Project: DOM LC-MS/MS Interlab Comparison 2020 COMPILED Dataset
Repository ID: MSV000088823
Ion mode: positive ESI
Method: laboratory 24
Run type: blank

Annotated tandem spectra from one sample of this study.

dict(title="F1", charge_state="1+", precursor_mz=235.1692, retention_time_s=1025, mz_array=np.array([57.070, 59.049, 95.086, 101.060, 123.044, 165.127, 173.081, 177.154, 177.163, 179.107, 187.082, 191.179, 193.122, 217.159, 217.195, 218.111, 235.169]), intensity_array=np.array([48, 12, 21, 84, 18, 11, 13, 11, 12, 170, 10, 17, 22, 15, 68, 21, 1000]), ion=["C4H9+ loss of C11H14O2", "C3H7O+ loss of C12H16O", "C7H11+ loss of C8H12O2", "C5H9O2+ loss of C10H14", "C7H7O2+ loss of C8H16", "C11H17O+ loss of C4H6O", "", "", "C13H21+ loss of C2H2O2", "C11H15O2+ loss of C4H8", "", "C14H23+ loss of CO2", "C12H17O2+ loss of C3H6", "C15H21O+ loss of H2O", "", "", "C15H23O2+ precursor"])
Interpretation: C15H23O2+; most likely C15H22O2 as [M+H]+. No structure assigned. Estimated probability 0.98.
Ranked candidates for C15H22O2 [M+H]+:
3,5-Ditert-butyl-4-hydroxybenzaldehyde, CC(C)(C)c1cc(C=O)cc(C(C)(C)C)c1O 0.37
3,5-Di-tert-butylsalicylaldehyde, CC(C)(C)c1cc(C=O)c(O)c(C(C)(C)C)c1 0.07
other 0.56

dict(title="F2", charge_state="1+", precursor_mz=191.1641, retention_time_s=1026, mz_array=np.array([57.070, 59.049, 73.028, 85.101, 89.060, 95.086, 101.060, 107.070, 107.086, 119.086, 121.101, 131.086, 135.081, 135.117, 145.065, 145.102, 149.096, 149.962, 167.972, 172.978, 173.060, 173.096]), intensity_array=np.array([230, 1000, 120, 160, 148, 82, 59, 74, 80, 68, 100, 85, 110, 211, 85, 146, 56, 75, 58, 67, 210, 218]), ion=["C4H9+ loss of C6H14O3", "C3H7O+ loss of C7H16O2", "C3H5O2+ loss of C7H18O", "C6H13+ loss of C4H10O3", "C4H9O2+ loss of C6H14O", "C7H11+ loss of C3H12O3", "C5H9O2+ loss of C5H14O", "C4H11O3+ loss of C6H12", "C8H11+ loss of C2H12O3", "", "C9H13+ loss of CH10O3", "", "", "", "", "", "", "", "", "", "", ""])
Interpretation: C10H23O3+; most likely C10H22O3 as [M+H]+. No structure assigned. Class: Organooxygen compounds. Estimated probability 0.95.

dict(title="F3", charge_state="1+", precursor_mz=167.1430, retention_time_s=1027, mz_array=np.array([69.070, 79.054, 81.070, 93.070, 95.085, 97.028, 105.034, 107.086, 109.065, 109.101, 111.021, 121.065, 121.101, 125.060, 125.096, 131.086, 139.075, 139.112, 149.023, 149.096, 149.133, 167.143]), intensity_array=np.array([181, 185, 241, 345, 192, 381, 286, 881, 413, 283, 582, 180, 927, 225, 283, 185, 398, 186, 453, 818, 709, 1000]), ion=["C5H9+ loss of C6H10O", "C6H7+ loss of C5H12O", "C6H9+ loss of C5H10O", "C7H9+ loss of C4H10O", "C7H11+ loss of C4H8O", "", "", "C8H11+ loss of C3H8O", "C7H9O+ loss of C4H10", "C8H13+ loss of C3H6O", "", "", "C9H13+ loss of C2H6O", "", "C8H13O+ loss of C3H6", "", "", "C9H15O+ loss of C2H4", "", "", "C11H17+ loss of H2O", "C11H19O+ precursor"])
Interpretation: The ion is C11H19O+. Estimated probability 1.00.

dict(title="F4", charge_state="1+", precursor_mz=161.0960, retention_time_s=1029, mz_array=np.array([59.049, 69.070, 81.070, 87.044, 91.054, 97.065, 101.060, 105.070, 115.075, 117.070, 119.086, 125.060, 125.096, 129.055, 133.065, 133.101, 143.070, 143.086, 143.106, 144.110, 146.073, 161.096]), intensity_array=np.array([25, 16, 13, 151, 15, 11, 182, 54, 13, 27, 63, 14, 17, 156, 230, 53, 11, 52, 12, 11, 11, 1000]), ion=["C3H7O+ loss of C8H6", "C5H9+ loss of C6H4O", "C6H9+ loss of C5H4O", "", "C7H7+ loss of C4H6O", "C6H9O+ loss of C5H4", "", "C8H9+ loss of C3H4O", "", "C9H9+ loss of C2H4O", "C9H11+ loss of C2H2O", "", "", "", "C9H9O+ loss of C2H4", "C10H13+ loss of CO", "", "C11H11+ loss of H2O", "", "", "", "C11H13O+ precursor"])
Interpretation: The ion is C11H13O+. Estimated probability 0.94.

dict(title="F5", charge_state="1+", precursor_mz=167.1066, retention_time_s=1029, mz_array=np.array([81.070, 83.049, 93.070, 97.029, 105.034, 107.086, 109.065, 111.021, 111.080, 121.065, 121.101, 123.117, 125.096, 131.086, 139.075, 139.112, 149.024, 149.045, 149.060, 149.096, 149.133, 167.107]), intensity_array=np.array([69, 44, 82, 85, 75, 229, 86, 129, 46, 57, 257, 51, 81, 50, 125, 43, 93, 67, 43, 153, 151, 1000]), ion=["C6H9+ loss of C4H6O2", "C5H7O+ loss of C5H8O", "C7H9+ loss of C3H6O2", "C5H5O2+ loss of C5H10", "C7H5O+ loss of C3H10O", "C8H11+ loss of C2H4O2", "C7H9O+ loss of C3H6O", "", "C7H11O+ loss of C3H4O", "C8H9O+ loss of C2H6O", "C9H13+ loss of CH2O2", "C9H15+ loss of CO2", "C8H13O+ loss of C2H2O", "C10H11+ loss of 2 H2O", "C8H11O2+ loss of C2H4", "C9H15O+ loss of CO", "", "", "", "C10H13O+ loss of H2O", "", "C10H15O2+ precursor"])
Interpretation: The ion is C10H15O2+. May be an in-source fragment. Estimated probability 1.00.

dict(title="F6", charge_state="1+", precursor_mz=173.1172, retention_time_s=1030, mz_array=np.array([57.070, 67.054, 71.049, 81.070, 85.065, 89.060, 95.049, 95.086, 109.101, 111.044, 113.060, 117.091, 119.951, 127.112, 129.055, 137.096, 149.962, 150.014, 155.070, 155.107, 167.972, 173.117]), intensity_array=np.array([117, 414, 164, 164, 178, 159, 175, 725, 1000, 126, 271, 313, 129, 126, 111, 205, 336, 141, 237, 236, 338, 169]), ion=["C4H9+ loss of C5H8O3", "C5H7+ loss of C4H10O3", "C4H7O+ loss of C5H10O2", "C6H9+ loss of C3H8O3", "C5H9O+ loss of C4H8O2", "C4H9O2+ loss of C5H8O", "C6H7O+ loss of C3H10O2", "C7H11+ loss of C2H6O3", "C8H13+ loss of CH2O2 + H2O", "C6H7O2+ loss of C3H10O", "C6H9O2+ loss of C3H8O", "C6H13O2+ loss of C3H4O", "", "C8H15O+ loss of CH2O2", "C6H9O3+ loss of C3H8", "C9H13O+ loss of 2 H2O", "", "", "", "C9H15O2+ loss of H2O", "", "C9H17O3+ precursor"])
Interpretation: The ion is C9H17O3+. Estimated probability 1.00.

dict(title="F7", charge_state="1+", precursor_mz=245.1747, retention_time_s=1033, mz_array=np.array([57.070, 81.070, 83.085, 87.044, 93.070, 95.086, 97.101, 107.085, 109.101, 115.039, 121.101, 125.096, 129.091, 131.085, 133.050, 149.132, 163.148, 173.133, 181.159, 209.153, 221.239, 245.175]), intensity_array=np.array([148, 190, 188, 138, 120, 167, 158, 178, 102, 562, 133, 158, 94, 86, 103, 102, 777, 256, 389, 84, 93, 1000]), ion=["C4H9+ loss of C9H16O4", "C6H9+ loss of C7H16O4", "C6H11+ loss of C7H14O4", "C4H7O2+ loss of C9H18O2", "C7H9+ loss of C6H16O4", "C7H11+ loss of C6H14O4", "C7H13+ loss of C6H12O4", "C8H11+ loss of C5H14O4", "C8H13+ loss of C5H12O4", "C5H7O3+ loss of C8H18O", "C9H13+ loss of C4H12O4", "C8H13O+ loss of C5H12O3", "C7H13O2+ loss of C6H12O2", "C10H11+ loss of C3H14O4", "C5H9O4+ loss of C8H16", "C11H17+ loss of C2H8O4", "C12H19+ loss of CH6O4", "C13H17+ loss of H8O4", "C12H21O+ loss of CH2O2 + H2O", "C13H21O2+ loss of 2 H2O", "", "C13H25O4+ precursor"])
Interpretation: C13H25O4+; most likely C13H24O4 as [M+H]+. No structure assigned. Class: Fatty Acyls. Estimated probability 1.00.
Ranked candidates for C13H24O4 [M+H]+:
Brassylic acid, O=C(O)CCCCCCCCCCCC(=O)O 0.46
other 0.54

dict(title="F8", charge_state="1+", precursor_mz=157.1223, retention_time_s=1034, mz_array=np.array([55.055, 57.070, 67.054, 69.070, 71.049, 79.054, 81.070, 83.049, 83.086, 93.070, 95.086, 97.065, 97.101, 99.080, 111.044, 111.080, 111.117, 121.101, 129.091, 139.075, 139.112, 157.122]), intensity_array=np.array([272, 98, 90, 1000, 78, 110, 360, 157, 218, 429, 365, 455, 576, 97, 65, 426, 449, 534, 59, 520, 922, 315]), ion=["C4H7+ loss of C5H10O2", "C4H9+ loss of C5H8O2", "C5H7+ loss of C4H10O2", "C5H9+ loss of C4H8O2", "C4H7O+ loss of C5H10O", "C6H7+ loss of C3H10O2", "C6H9+ loss of C3H8O2", "C5H7O+ loss of C4H10O", "C6H11+ loss of C3H6O2", "C7H9+ loss of C2H8O2", "C7H11+ loss of C2H6O2", "C6H9O+ loss of C3H8O", "C7H13+ loss of C2H4O2", "C6H11O+ loss of C3H6O", "", "C7H11O+ loss of C2H6O", "C8H15+ loss of CH2O2", "C9H13+ loss of 2 H2O", "C7H13O2+ loss of C2H4", "", "C9H15O+ loss of H2O", "C9H17O2+ precursor"])
Interpretation: C9H17O2+; most likely C9H16O2 as [M+H]+. No structure assigned. Class: Lactones. Estimated probability 0.93.
Ranked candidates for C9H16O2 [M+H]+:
Delta-nonalactone, CCCCC1CCCC(=O)O1 0.10
Allyl hexanoate, C=CCOC(=O)CCCCC 0.08
Hept-trans-2-en-1-yl acetate, CCCCC=CCOC(C)=O 0.06
8-ethyloxocan-2-one, CCC1CCCCCC(=O)O1 0.06
-Nonanolactone, CCCCCC1CCC(=O)O1 0.05
other 0.65

dict(title="F9", charge_state="1+", precursor_mz=181.1222, retention_time_s=1034, mz_array=np.array([81.070, 93.070, 95.086, 97.028, 97.065, 107.070, 107.086, 111.080, 121.101, 123.080, 123.117, 125.060, 135.081, 135.117, 139.076, 145.101, 153.091, 163.075, 163.111, 163.148, 164.136, 181.122]), intensity_array=np.array([42, 58, 59, 48, 36, 46, 91, 34, 157, 342, 62, 38, 43, 131, 35, 35, 33, 62, 144, 161, 56, 1000]), ion=["C6H9+ loss of C5H8O2", "C7H9+ loss of C4H8O2", "C7H11+ loss of C4H6O2", "C5H5O2+ loss of C6H12", "C6H9O+ loss of C5H8O", "", "C8H11+ loss of C3H6O2", "C7H11O+ loss of C4H6O", "C9H13+ loss of C2H4O2", "C8H11O+ loss of C3H6O", "C9H15+ loss of C2H2O2", "C7H9O2+ loss of C4H8", "C9H11O+ loss of C2H6O", "C10H15+ loss of CH2O2", "C8H11O2+ loss of C3H6", "C11H13+ loss of 2 H2O", "C9H13O2+ loss of C2H4", "", "C11H15O+ loss of H2O", "", "", "C11H17O2+ precursor"])
Interpretation: The ion is C11H17O2+. Estimated probability 1.00.
Ranked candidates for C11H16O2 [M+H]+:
Dihydroactinidiolide, CC1(C)CCCC2(C)OC(=O)C=C12 0.09
CC1=C(C)C2(C)CC(=O)OC2(C)C1 0.04
other 0.87

dict(title="F10", charge_state="1+", precursor_mz=169.0859, retention_time_s=1035, mz_array=np.array([67.054, 69.070, 71.049, 81.070, 85.065, 91.054, 93.070, 95.049, 95.086, 105.070, 107.086, 109.065, 109.101, 111.044, 111.080, 123.080, 123.117, 133.101, 151.076, 151.112, 151.148, 169.086]), intensity_array=np.array([50, 32, 42, 197, 24, 31, 171, 25, 142, 55, 1000, 228, 302, 31, 60, 104, 420, 161, 47, 521, 31, 87]), ion=["C5H7+ loss of C4H6O3", "", "C4H7O+ loss of C5H6O2", "C6H9+ loss of C3H4O3", "", "", "C7H9+ loss of C2H4O3", "", "C7H11+ loss of C2H2O3", "C8H9+ loss of CH2O2 + H2O", "C8H11+ loss of CH2O3", "C7H9O+ loss of C2H4O2", "", "", "C7H11O+ loss of C2H2O2", "C8H11O+ loss of CH2O2", "", "", "C9H11O2+ loss of H2O", "", "", "C9H13O3+ precursor"])
Interpretation: C9H13O3+; most likely C9H12O3 as [M+H]+. No structure assigned. Estimated probability 0.92.

dict(title="F11", charge_state="1+", precursor_mz=225.1485, retention_time_s=1035, mz_array=np.array([57.070, 81.070, 95.085, 100.112, 105.034, 109.065, 109.101, 119.049, 121.065, 121.101, 123.117, 133.065, 137.096, 149.096, 151.112, 155.070, 189.164, 190.010, 207.138, 207.174, 221.243, 225.149]), intensity_array=np.array([62, 55, 66, 37, 55, 58, 64, 64, 98, 36, 49, 38, 44, 220, 45, 91, 37, 35, 66, 43, 45, 1000]), ion=["C4H9+ loss of C9H12O3", "C6H9+ loss of C7H12O3", "C7H11+ loss of C6H10O3", "", "C7H5O+ loss of C6H16O2", "C7H9O+ loss of C6H12O2", "C8H13+ loss of C5H8O3", "C8H7O+ loss of C5H14O2", "C8H9O+ loss of C5H12O2", "C9H13+ loss of C4H8O3", "C9H15+ loss of C4H6O3", "", "C9H13O+ loss of C4H8O2", "C10H13O+ loss of C3H8O2", "C10H15O+ loss of C3H6O2", "C8H11O3+ loss of C5H10", "", "", "C13H19O2+ loss of H2O", "", "", "C13H21O3+ precursor"])
Interpretation: The ion is C13H21O3+. Estimated probability 1.00.

dict(title="F12", charge_state="1+", precursor_mz=234.1336, retention_time_s=1036, mz_array=np.array([54.965, 67.977, 69.070, 91.926, 110.924, 111.044, 111.117, 122.060, 155.070, 172.926, 173.081, 174.132, 199.097, 203.128, 217.107]), intensity_array=np.array([44, 52, 46, 49, 49, 116, 118, 72, 175, 51, 419, 53, 71, 61, 1000]), ion=["", "", "C5H9+ loss of C5H11NO5", "", "", "C6H7O2+ loss of C4H13NO3", "C8H15+ loss of C2H5NO5", "", "C8H11O3+ loss of C2H9NO2", "", "C8H13O4+ loss of C2H7NO", "", "C10H15O4+ loss of H2O + NH3", "", "C10H17O5+ loss of NH3"])
Interpretation: Lactone G (AA-DEG), O=C1CCCCC(=O)OCCOCCO1 or a close isomer (C10H16O5, [M+NH4]+). Estimated probability 0.91.
Ranked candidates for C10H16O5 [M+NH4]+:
Lactone G (AA-DEG), O=C1CCCCC(=O)OCCOCCO1 0.44
other 0.56
